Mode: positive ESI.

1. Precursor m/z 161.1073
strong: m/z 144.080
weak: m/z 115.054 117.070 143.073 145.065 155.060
Level 2: Tryptamine | C10H12N2 | [M+H]+ | NCCc1c[nH]c2ccccc12. Belongs to Organoheterocyclic compounds > Indoles and derivatives. RT = 2.1 min.
Peaks:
- 115.054 = C9H7+
- 117.070 = C9H9+
- 143.073 = C10H9N+•
- 144.080 = C10H10N+

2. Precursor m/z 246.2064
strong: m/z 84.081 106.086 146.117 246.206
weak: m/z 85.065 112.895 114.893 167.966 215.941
Likely formula C13H27NO3 ([M+H]+, ion C13H28NO3+). RT = 1.3 min.
Structure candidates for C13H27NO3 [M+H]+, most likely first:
- CC1(C)CC(O)CC(C)(C)N1CCOCCO (in silico) 0.17
- CC(C)(O)CON1C(C)(C)CC(O)CC1(C)C 0.09
- something else 0.74
Peaks:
- 84.081 = C5H10N+
- 85.065 = C5H9O+
- 106.086 = C4H12NO2+
- 146.117 = C7H16NO2+
- 246.206 = C13H28NO3+ precursor

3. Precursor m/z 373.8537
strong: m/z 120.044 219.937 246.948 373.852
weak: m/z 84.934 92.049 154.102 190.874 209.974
Not annotated. RT = 1.5 min

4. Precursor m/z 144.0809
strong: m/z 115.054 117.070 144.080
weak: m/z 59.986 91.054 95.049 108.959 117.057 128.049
Composition C10H10N+; not identified further. RT = 2.2 min.
Peaks:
- 91.054 = C7H7+
- 115.054 = C9H7+
- 117.057 = C8H7N+•
- 117.070 = C9H9+
- 128.049 = C9H6N+
- 144.080 = C10H10N+ precursor

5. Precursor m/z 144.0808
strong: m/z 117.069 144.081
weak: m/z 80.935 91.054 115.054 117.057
Composition C10H10N+; not identified further. RT = 2.6 min.
Peaks:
- 91.054 = C7H7+
- 115.054 = C9H7+
- 117.057 = C8H7N+•
- 117.069 = C9H9+
- 144.081 = C10H10N+ precursor

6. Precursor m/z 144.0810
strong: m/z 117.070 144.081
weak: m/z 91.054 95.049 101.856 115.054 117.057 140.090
Composition C10H10N+; not identified further. RT = 2.4 min.
Peaks:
- 91.054 = C7H7+
- 115.054 = C9H7+
- 117.070 = C9H9+
- 144.081 = C10H10N+ precursor

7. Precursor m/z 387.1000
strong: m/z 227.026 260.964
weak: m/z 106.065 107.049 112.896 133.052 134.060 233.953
Not annotated. RT = 1.6 min

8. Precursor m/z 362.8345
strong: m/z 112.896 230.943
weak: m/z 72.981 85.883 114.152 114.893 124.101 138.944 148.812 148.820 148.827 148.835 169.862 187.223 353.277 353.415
Unknown. RT = 2.4 min

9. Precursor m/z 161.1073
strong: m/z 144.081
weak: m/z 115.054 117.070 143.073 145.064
Likely formula C10H12N2 ([M+H]+, ion C10H13N2+). Likely class: Indoles and derivatives. RT = 2.5 min.
Structure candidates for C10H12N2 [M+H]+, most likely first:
- Tryptamine, NCCc1c[nH]c2ccccc12 0.20
- something else 0.80
Peaks:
- 117.070 = C9H9+
- 143.073 = C10H9N+•
- 144.081 = C10H10N+

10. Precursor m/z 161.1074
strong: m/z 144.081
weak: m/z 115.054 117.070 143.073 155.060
Neutral formula C10H12N2 ([M+H]+); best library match Tryptamine, SMILES NCCc1c[nH]c2ccccc12. Compound class: Organoheterocyclic compounds > Indoles and derivatives. RT = 2.2 min.
Peaks:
- 115.054 = C9H7+
- 117.070 = C9H9+
- 143.073 = C10H9N+•
- 144.081 = C10H10N+

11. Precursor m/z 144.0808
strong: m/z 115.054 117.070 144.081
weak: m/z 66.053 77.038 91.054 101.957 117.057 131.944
Composition C10H10N+; not identified further. RT = 2.5 min.
Peaks:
- 77.038 = C6H5+
- 91.054 = C7H7+
- 115.054 = C9H7+
- 117.057 = C8H7N+•
- 117.070 = C9H9+
- 144.081 = C10H10N+ precursor

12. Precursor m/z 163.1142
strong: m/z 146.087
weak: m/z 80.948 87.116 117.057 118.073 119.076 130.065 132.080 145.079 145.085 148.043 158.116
No confident match or formula. RT = 1.9 min

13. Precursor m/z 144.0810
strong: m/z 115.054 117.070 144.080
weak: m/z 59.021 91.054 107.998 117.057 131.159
Composition C10H10N+; not identified further. RT = 2.0 min.
Peaks:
- 91.054 = C7H7+
- 115.054 = C9H7+
- 117.057 = C8H7N+•
- 117.070 = C9H9+
- 144.080 = C10H10N+ precursor

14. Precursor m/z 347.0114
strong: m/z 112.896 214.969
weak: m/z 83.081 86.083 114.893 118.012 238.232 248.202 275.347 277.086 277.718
Unknown. RT = 2.5 min

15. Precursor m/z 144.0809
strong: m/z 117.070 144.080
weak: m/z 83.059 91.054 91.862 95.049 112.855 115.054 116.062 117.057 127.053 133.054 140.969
Composition C10H10N+; not identified further. May be an in-source fragment of scan 10. RT = 2.3 min.
Peaks:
- 91.054 = C7H7+
- 115.054 = C9H7+
- 116.062 = C9H8+•
- 117.057 = C8H7N+•
- 117.070 = C9H9+
- 144.080 = C10H10N+ precursor

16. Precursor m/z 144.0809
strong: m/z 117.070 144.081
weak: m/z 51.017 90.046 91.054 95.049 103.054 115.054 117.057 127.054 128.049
Composition C10H10N+; not identified further. RT = 2.1 min.
Peaks:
- 91.054 = C7H7+
- 103.054 = C8H7+
- 115.054 = C9H7+
- 117.057 = C8H7N+•
- 117.070 = C9H9+
- 127.054 = C10H7+
- 128.049 = C9H6N+
- 144.081 = C10H10N+ precursor

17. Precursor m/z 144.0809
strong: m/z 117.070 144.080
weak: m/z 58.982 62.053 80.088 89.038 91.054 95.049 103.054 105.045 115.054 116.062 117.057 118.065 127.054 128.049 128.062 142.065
Composition C10H10N+; not identified further. Likely class: Indoles and derivatives. RT = 2.0 min.
Peaks:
- 91.054 = C7H7+
- 103.054 = C8H7+
- 115.054 = C9H7+
- 117.057 = C8H7N+•
- 117.070 = C9H9+
- 118.065 = C8H8N+
- 127.054 = C10H7+
- 128.049 = C9H6N+
- 144.080 = C10H10N+ precursor

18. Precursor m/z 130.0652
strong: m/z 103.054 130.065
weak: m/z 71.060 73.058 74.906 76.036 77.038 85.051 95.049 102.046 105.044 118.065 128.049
Neutral formula C9H7N ([M+H]+); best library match Quinoline, SMILES c1ccc2ncccc2c1. Alternative with the same formula: Isoquinoline (c1ccc2cnccc2c1). Belongs to Organoheterocyclic compounds / Quinolines and derivatives. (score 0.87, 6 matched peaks). RT = 0.8 min.
Peaks:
- 77.038 = C6H5+
- 103.054 = C8H7+
- 130.065 = C9H8N+ precursor

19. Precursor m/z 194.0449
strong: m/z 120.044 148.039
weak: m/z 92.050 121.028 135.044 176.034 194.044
Likely formula C9H7NO4 ([M+H]+, ion C9H8NO4+). RT = 1.4 min.
Structure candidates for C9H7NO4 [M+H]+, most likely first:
- 5,6-Dihydroxy-1H-indole-2-carboxylic acid, O=C(O)c1cc2cc(O)c(O)cc2[nH]1 0.38
- something else 0.62
Peaks:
- 92.050 = C6H6N+
- 120.044 = C7H6NO+
- 121.028 = C7H5O2+
- 135.044 = C8H7O2+
- 148.039 = C8H6NO2+
- 194.044 = C9H8NO4+ precursor

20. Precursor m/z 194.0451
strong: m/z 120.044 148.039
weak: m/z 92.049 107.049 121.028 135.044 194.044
Likely formula C9H7NO4 ([M+H]+, ion C9H8NO4+). RT = 1.5 min.
Structure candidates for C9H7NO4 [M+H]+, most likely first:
- 5,6-Dihydroxy-1H-indole-2-carboxylic acid, O=C(O)c1cc2cc(O)c(O)cc2[nH]1 0.38
- something else 0.62
Peaks:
- 92.049 = C6H6N+
- 107.049 = C7H7O+
- 120.044 = C7H6NO+
- 121.028 = C7H5O2+
- 135.044 = C8H7O2+
- 148.039 = C8H6NO2+
- 194.044 = C9H8NO4+ precursor

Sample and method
MS platform: Thermo Fusion
Run type: standard
Material: metabolite standards
Method: positive ion mode
Data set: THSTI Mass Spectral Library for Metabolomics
